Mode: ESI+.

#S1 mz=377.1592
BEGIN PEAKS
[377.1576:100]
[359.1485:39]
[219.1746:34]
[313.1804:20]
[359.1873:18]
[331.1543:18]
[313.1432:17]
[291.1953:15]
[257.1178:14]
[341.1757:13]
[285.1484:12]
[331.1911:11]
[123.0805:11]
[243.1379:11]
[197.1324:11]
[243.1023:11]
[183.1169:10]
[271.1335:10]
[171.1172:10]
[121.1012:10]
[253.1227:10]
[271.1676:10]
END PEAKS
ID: Unknown. Elutes at 6.9 min.

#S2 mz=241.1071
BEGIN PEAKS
[167.0704:100] C9H11O3+ (C3H6O2 lost)
[181.0860:59] C10H13O3+ (C2H4O2 lost)
[149.0598:53] C9H9O2+ (C3H8O3 lost)
[107.0492:48] C7H7O+
[121.0648:43] C8H9O+
[209.0809:41] C11H13O4+ (CH4O lost)
[223.0964:33] C12H15O4+ (H2O lost)
[163.0754:30] C10H11O2+ (C2H6O3 lost)
[241.1050:24] C12H17O5+ precursor
[191.0703:18] C11H11O3+ (CH6O2 lost)
[135.0805:9] C9H11O+
[177.1276:9]
[205.1226:7]
[135.1168:7] C10H15+
[179.1044:6]
[223.1302:6]
[123.0805:6] C8H11O+
[107.0856:6] C8H11+
[205.0861:5] C12H13O3+ (2 H2O lost)
[93.0700:5] C7H9+
[195.1017:5] C11H15O3+ (CH2O2 lost)
[139.0756:4] C8H11O2+
END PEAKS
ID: Ion C12H17O5+, likely [M+H]+ of C12H16O5; structure open. Estimated probability 0.84. Elutes at 4.6 min.

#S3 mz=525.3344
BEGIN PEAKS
[469.2719:100] C25H42O6P+ (C4H8 lost)
[83.0494:66] C5H7O+
[227.0471:42] C10H12O4P+
[175.0157:30] C6H8O4P+
[283.1097:28] C14H20O4P+
[313.1200:20] C15H22O5P+
[315.1359:17] C15H24O5P+
[413.2089:8] C21H34O6P+
[129.0701:8] C10H9+
[257.0579:8] C11H14O5P+
[525.3371:7] C29H50O6P+ precursor
[95.0858:5] C7H11+
[231.0791:5] C10H16O4P+
[147.0808:5] C10H11O+
[259.0716:4]
[81.0700:3]
[123.0801:2]
[239.2007:2]
[221.1905:2]
[85.0648:2]
[83.0856:2]
[517.5750:2]
END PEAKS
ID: Best ion formula, uncertain: C29H50O6P+. This ion alone may not settle the call. Estimated probability 0.79. Elutes at 11.7 min.

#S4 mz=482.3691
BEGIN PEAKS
[89.0598:100] C4H9O2+
[117.0547:71] C5H9O3+
[133.0860:60] C6H13O3+
[85.1013:29] C6H13+
[283.1755:28] C12H27O7+
[177.1123:19] C8H17O4+
[465.3804:18]
[161.0810:7] C7H13O4+
[311.1694:5] C13H27O8+
[99.1170:5] C7H15+
[195.1224:4]
[87.0443:4]
[271.2647:3]
[239.1486:3]
[97.1013:3]
[107.0704:3]
[83.0858:3]
[117.0910:2]
[113.1326:2]
[111.1169:2]
[315.2898:2]
[183.2111:2]
END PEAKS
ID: Ion C24H52NO8+, likely [M+NH4]+ of C24H48O8; structure open. Likely class: Carboxylic acids and derivatives. Estimated probability 0.97. Elutes at 11.0 min.
Candidates for C24H48O8 [M+NH4]+, with the chance of each: 17% CCCCCCCCCCCOCCOCCOCCOCCOCCOCC(=O)OC (in silico) | 83% something else

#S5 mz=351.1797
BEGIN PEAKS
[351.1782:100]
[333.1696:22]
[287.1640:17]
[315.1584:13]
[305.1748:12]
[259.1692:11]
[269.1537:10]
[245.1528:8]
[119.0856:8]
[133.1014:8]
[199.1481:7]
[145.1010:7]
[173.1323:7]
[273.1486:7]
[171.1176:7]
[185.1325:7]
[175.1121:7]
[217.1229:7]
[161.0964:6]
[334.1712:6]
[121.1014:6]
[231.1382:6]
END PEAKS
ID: Unassigned. Elutes at 7.4 min.

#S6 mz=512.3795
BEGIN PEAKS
[89.0599:100] C4H9O2+
[133.0860:66] C6H13O3+
[103.0391:49] C4H7O3+
[85.1014:28] C6H13+
[177.1124:16] C8H17O4+
[327.2015:14] C14H31O8+
[87.0442:12] C4H7O2+
[495.3929:12]
[103.0756:9] C5H11O2+
[97.1012:6] C7H13+
[99.1169:6] C7H15+
[256.2642:6] C16H34NO+
[131.0705:5] C6H11O3+
[283.2639:5]
[117.0911:5] C6H13O2+
[147.0652:5] C6H11O4+
[123.0442:5] C7H7O2+
[83.0858:4]
[257.2481:4]
[239.1488:4]
[107.0704:4]
[147.1019:3]
END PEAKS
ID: Ion C25H54NO9+, likely [M+NH4]+ of C25H50O9; structure open. Estimated probability 0.95. Elutes at 10.6 min.
Candidates for C25H50O9 [M+NH4]+, with the chance of each: 43% CCCCCCCCCCCOCCOCCOCCOCCOCCOCCOCC(=O)O | 57% something else

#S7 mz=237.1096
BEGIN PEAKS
[237.1100:100] C11H18NaO4+ precursor
[177.0910:73] C11H13O2+ (H5NaO2 lost)
[205.0860:55]
[219.1376:15]
[191.1429:12]
[117.0698:12] C9H9+
[149.0962:11] C10H13O+ (CH5NaO3 lost)
[111.0804:10] C7H11O+
[173.1327:10]
[159.0807:10] C11H11O+ (H7NaO3 lost)
[107.0855:8] C8H11+
[163.0755:8] C10H11O2+ (CH7NaO2 lost)
[191.1067:7]
[163.1123:7] C11H15O+ (H3NaO3 lost)
[95.0856:7] C7H11+
[131.0858:7] C10H11+
[135.0804:7] C9H11O+
[121.1015:6] C9H13+
[133.1009:6] C10H13+
[139.0756:5] C8H11O2+ (C3H7NaO2 lost)
[177.1256:5]
[159.1170:5]
END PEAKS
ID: Ion C11H18NaO4+, likely [M+Na]+ of C11H18O4; structure open. This ion alone may not settle the call. Estimated probability 0.90. Elutes at 6.6 min.

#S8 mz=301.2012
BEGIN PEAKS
[173.1328:100] C13H17+
[191.1433:58] C13H19O+
[223.1694:46] C14H23O2+ (C2H6O3 lost)
[95.0856:44] C7H11+
[111.0442:26] C6H7O2+
[81.0701:26] C6H9+
[107.0857:24] C8H11+
[237.1482:22] C14H21O3+ (C2H8O2 lost)
[109.1013:20] C8H13+
[131.0857:19] C10H11+
[175.1484:17] C13H19+
[149.1329:15] C11H17+
[153.0911:14] C9H13O2+
[93.0699:14] C7H9+
[147.1167:14] C11H15+
[283.1699:13]
[219.1385:12] C14H19O2+ (C2H10O3 lost)
[133.1014:12] C10H13+
[193.1593:10] C13H21O+
[121.1013:10] C9H13+
[163.1480:10] C12H19+
[91.0543:9] C7H7+
END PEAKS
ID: Ion C16H29O5+, likely [M+H]+ of C16H28O5; structure open. Estimated probability 0.94. Elutes at 9.8 min.

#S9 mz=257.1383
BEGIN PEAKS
[179.1067:100] C11H15O2+ (C2H6O3 lost)
[161.0961:49] C11H13O+ (C2H8O4 lost)
[207.1017:36] C12H15O3+ (CH6O2 lost)
[119.0856:29] C9H11+
[225.1122:25] C12H17O4+ (CH4O lost)
[197.1171:19] C11H17O3+ (C2H4O2 lost)
[189.0910:17] C12H13O2+ (CH8O3 lost)
[133.1013:14] C10H13+
[147.0804:12] C10H11O+
[165.0912:9] C10H13O2+ (C3H8O3 lost)
[79.0544:8] C6H7+
[111.0442:7] C6H7O2+
[105.0699:6] C8H9+
[107.0855:6] C8H11+
[243.1225:6] C12H19O5+ (CH2 lost)
[91.0544:5] C7H7+
[123.0440:5] C7H7O2+
[109.0649:5] C7H9O+
[143.0855:5] C11H11+
[117.0698:4] C9H9+
[151.1121:4]
[95.0491:3]
END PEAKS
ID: The ion is C13H21O5+. Estimated probability 1.00. Elutes at 6.0 min.

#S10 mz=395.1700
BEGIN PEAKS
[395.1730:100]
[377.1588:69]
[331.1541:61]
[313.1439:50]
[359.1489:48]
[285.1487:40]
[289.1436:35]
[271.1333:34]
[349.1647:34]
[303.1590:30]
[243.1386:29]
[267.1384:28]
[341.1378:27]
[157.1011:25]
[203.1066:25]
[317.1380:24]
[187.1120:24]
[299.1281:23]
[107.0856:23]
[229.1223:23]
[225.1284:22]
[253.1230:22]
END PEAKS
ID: Unassigned. Elutes at 6.0 min.

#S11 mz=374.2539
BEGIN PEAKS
[343.2119:100] C18H31O6+ (CH5N lost)
[133.1013:53] C10H13+
[169.1225:39] C10H17O2+
[151.1119:33] C10H15O+
[109.1013:29] C8H13+
[139.0754:21] C8H11O2+
[325.2012:20] C18H29O5+ (CH7NO lost)
[83.0857:20] C6H11+
[175.0968:19] C8H15O4+
[111.0805:17] C7H11O+
[157.0863:16] C8H13O3+
[129.0911:13] C7H13O2+
[312.3261:13]
[107.0856:11] C8H11+
[205.1227:9] C13H17O2+
[241.1439:9] C13H21O4+
[189.1124:9] C9H17O4+
[95.0855:8] C7H11+
[93.0700:8] C7H9+
[91.0542:8] C7H7+
[81.0701:8] C6H9+
[121.0650:7] C8H9O+
END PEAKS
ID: Ion C19H36NO6+, likely [M+NH4]+ of C19H32O6; structure open. Estimated probability 0.91. Elutes at 10.2 min.

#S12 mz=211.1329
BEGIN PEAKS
[95.0492:100] C6H7O+
[137.0961:48] C9H13O+ (C3H6O2 lost)
[179.1067:43] C11H15O2+ (CH4O lost)
[151.1118:27] C10H15O+ (C2H4O2 lost)
[119.0856:18] C9H11+ (C3H8O3 lost)
[133.1012:16] C10H13+ (C2H6O3 lost)
[93.0700:10] C7H9+
[91.0543:10] C7H7+
[161.0963:9] C11H13O+ (CH6O2 lost)
[121.0648:9]
[97.0649:8] C6H9O+
[135.0803:7] C9H11O+ (C3H8O2 lost)
[105.0699:7] C8H9+
[95.0856:7] C7H11+
[147.1169:5] C11H15+ (CH2O2 + H2O lost)
[193.1220:5] C12H17O2+ (H2O lost)
[81.0702:5] C6H9+
[79.0544:5] C6H7+
[109.1013:4] C8H13+
[211.1328:4] C12H19O3+ precursor
[107.0855:4] C8H11+
[165.0907:3] C10H13O2+ (C2H6O lost)
END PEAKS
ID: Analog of Methyl jasmonate (CCC=CCC1C(=O)CCC1CC(=O)OC); mass difference -14.0157, -CH2. (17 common, 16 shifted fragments) Formula C12H18O3, [M+H]+. Likely change: one CH2 fewer (demethylated form or lower homolog). The scaffold is a hypothesis. Elutes at 6.6 min.

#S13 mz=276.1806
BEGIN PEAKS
[163.1118:100] C11H15O+
[241.1436:60] C13H21O4+ (H2O + NH3 lost)
[195.1380:54] C12H19O2+ (CH7NO3 lost)
[209.1173:50] C12H17O3+ (CH9NO2 lost)
[111.0441:41] C6H7O2+
[125.0597:34] C7H9O2+
[135.1168:21] C10H15+
[191.1066:19] C12H15O2+ (CH11NO3 lost)
[145.1012:17] C11H13+
[223.1330:16] C13H19O3+ (2 H2O + NH3 lost)
[181.1223:16] C11H17O2+ (C2H9NO3 lost)
[85.0649:16] C5H9O+
[121.1012:14] C9H13+
[81.0700:9]
[227.1279:9] C12H19O4+ (CH7NO lost)
[167.1432:7] C11H19O+
[205.1224:6] C13H17O2+ (H9NO3 lost)
[161.0809:6]
[143.0705:5]
[79.0544:5] C6H7+
[119.0853:4] C9H11+
[97.0649:3] C6H9O+
END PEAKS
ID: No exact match. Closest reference: 4-Oxododecanedioic acid, O=C(O)CCCCCCCC(=O)CCC(=O)O ([M+NH4]+ 262.1649), shifted by +14.0157 (+CH2). 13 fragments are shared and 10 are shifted. That gives C13H22O5 ([M+NH4]+). Treat the relationship as a lead only. Elutes at 6.7 min.

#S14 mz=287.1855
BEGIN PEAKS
[177.1276:100] C12H17O+
[159.1170:63] C12H15+
[209.1538:56] C13H21O2+ (C2H6O3 lost)
[81.0701:31] C6H9+
[135.1170:27] C10H15+
[95.0856:23] C7H11+
[139.0755:21] C8H11O2+
[111.0442:20] C6H7O2+
[93.0700:18] C7H9+
[223.1324:16] C13H19O3+ (C2H8O2 lost)
[149.1326:16] C11H17+
[205.1229:14] C13H17O2+ (C2H10O3 lost)
[133.1013:11] C10H13+
[142.1227:10]
[131.0854:9] C10H11+
[117.0698:8] C9H9+
[143.1264:8]
[79.0545:7] C6H7+
[125.0599:7] C7H9O2+
[99.0803:7] C6H11O+
[161.1329:7] C12H17+
[179.1430:6] C12H19O+
END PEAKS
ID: Ion C15H27O5+, likely [M+H]+ of C15H26O5; structure open. Estimated probability 0.95. Elutes at 9.3 min.

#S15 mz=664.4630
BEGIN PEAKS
[89.0598:100] C4H9O2+
[133.0860:82] C6H13O3+
[277.2166:52] C18H29O2+
[233.1904:36] C16H25O+
[184.0735:29] C9H12O4+•
[87.0441:25] C4H7O2+
[177.1124:25] C8H17O4+
[121.0649:23] C8H9O+
[496.2678:15]
[165.0913:14] C10H13O2+
[147.0802:13] C10H11O+
[647.4341:12]
[664.4658:12] C34H66NO11+ precursor
[321.2442:9]
[131.0701:8] C6H11O3+
[175.0966:7] C8H15O4+
[149.0966:6] C10H13O+
[440.2086:6]
[209.1175:6] C12H17O3+
[191.1074:6] C12H15O2+
[552.3316:6]
[135.0810:5] C9H11O+
END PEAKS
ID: Ion C34H66NO11+, likely [M+NH4]+ of C34H62O11; structure open. Estimated probability 0.96. Elutes at 10.4 min.
Candidates for C34H62O11 [M+NH4]+, with the chance of each: 48% Oxtoxynol-10, CC(C)(C)CC(C)(C)c1ccc(OCCOCCOCCOCCOCCOCCOCCOCCOCCOCCO)cc1 | 10% CCCCCCCCc1ccc(OCCOCCOCCOCCOCCOCCOCCOCCOCCOCCO)cc1 | 42% something else

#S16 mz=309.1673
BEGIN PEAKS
[309.1685:100] C15H26NaO5+ precursor
[111.0440:8] C6H7O2+
[291.1966:8]
[221.1530:6] C14H21O2+ (CH5NaO3 lost)
[273.1848:4]
[133.1013:3] C10H13+
[107.0859:3] C8H11+
[119.0859:3] C9H11+
[175.1121:3] C12H15O+
[245.1549:3]
[121.1017:3] C9H13+
[95.0857:3] C7H11+
[93.0700:3] C7H9+
[291.1613:3]
[159.1173:3] C12H15+
[109.0650:3] C7H9O+
[245.1916:3]
[145.1014:3] C11H13+
[231.1386:2] C15H19O2+ (H7NaO3 lost)
[161.0965:2] C11H13O+
[185.1324:2] C14H17+
[263.1650:2]
END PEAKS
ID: The ion is C15H26NaO5+. This ion alone may not settle the call. Estimated probability 0.93. Elutes at 8.3 min.

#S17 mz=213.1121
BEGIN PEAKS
[153.0910:100] C9H13O2+ (C2H4O2 lost)
[125.0961:60] C8H13O+ (C3H4O3 lost)
[107.0855:34] C8H11+
[181.0859:22] C10H13O3+ (CH4O lost)
[135.0804:16] C9H11O+ (C2H6O3 lost)
[119.0855:16]
[93.0699:13] C7H9+
[177.1273:12]
[195.1380:12]
[199.0964:11] C10H15O4+ (CH2 lost)
[163.0753:9] C10H11O2+ (CH6O2 lost)
[135.1168:9]
[79.0544:8] C6H7+
[117.0698:7]
[91.0542:7] C7H7+
[159.1168:6]
[95.0491:6] C6H7O+
[111.0804:6] C7H11O+
[137.0960:6] C9H13O+ (C2H4O3 lost)
[81.0700:5] C6H9+
[97.0648:5]
[133.1013:4]
END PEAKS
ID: Level 3: related to the [M+H-H2O]+ ion of Genipin, COC(=O)C1=COC(O)C2C(CO)=CCC12, with +H4 (+4.0313 Da). (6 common, 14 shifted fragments) Ion formula C11H17O4+. Treat the relationship as a lead only. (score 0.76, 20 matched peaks). Elutes at 7.2 min.

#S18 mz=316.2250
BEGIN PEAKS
[316.2256:100] C18H31NNaO2+ precursor
[267.1958:43]
[249.1853:19] C16H25O2+ (C2H6NNa lost)
[239.2008:11] C15H27O2+ (C3H4NNa lost)
[188.1153:5]
[95.0492:4] C6H7O+
[81.0701:4] C6H9+
[95.0856:4] C7H11+
[203.1807:3]
[107.0856:3] C8H11+
[281.2119:2]
[93.0699:2] C7H9+
[109.1015:2] C8H13+
[121.1014:2] C9H13+
[133.1014:2] C10H13+
[119.0858:2] C9H11+
[187.1119:2]
[147.1171:2]
[230.1995:2]
[207.1755:2]
[85.0651:2]
[149.1326:1]
END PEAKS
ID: The ion is C18H31NNaO2+. This ion alone may not settle the call. Estimated probability 0.95. Elutes at 10.1 min.

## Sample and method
Source given for the study: environmental samples
Mass spectrometer: Q Exactive
Run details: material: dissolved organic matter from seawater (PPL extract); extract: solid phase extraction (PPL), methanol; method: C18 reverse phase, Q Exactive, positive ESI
Title: Lab ETNP 2017 and 2018
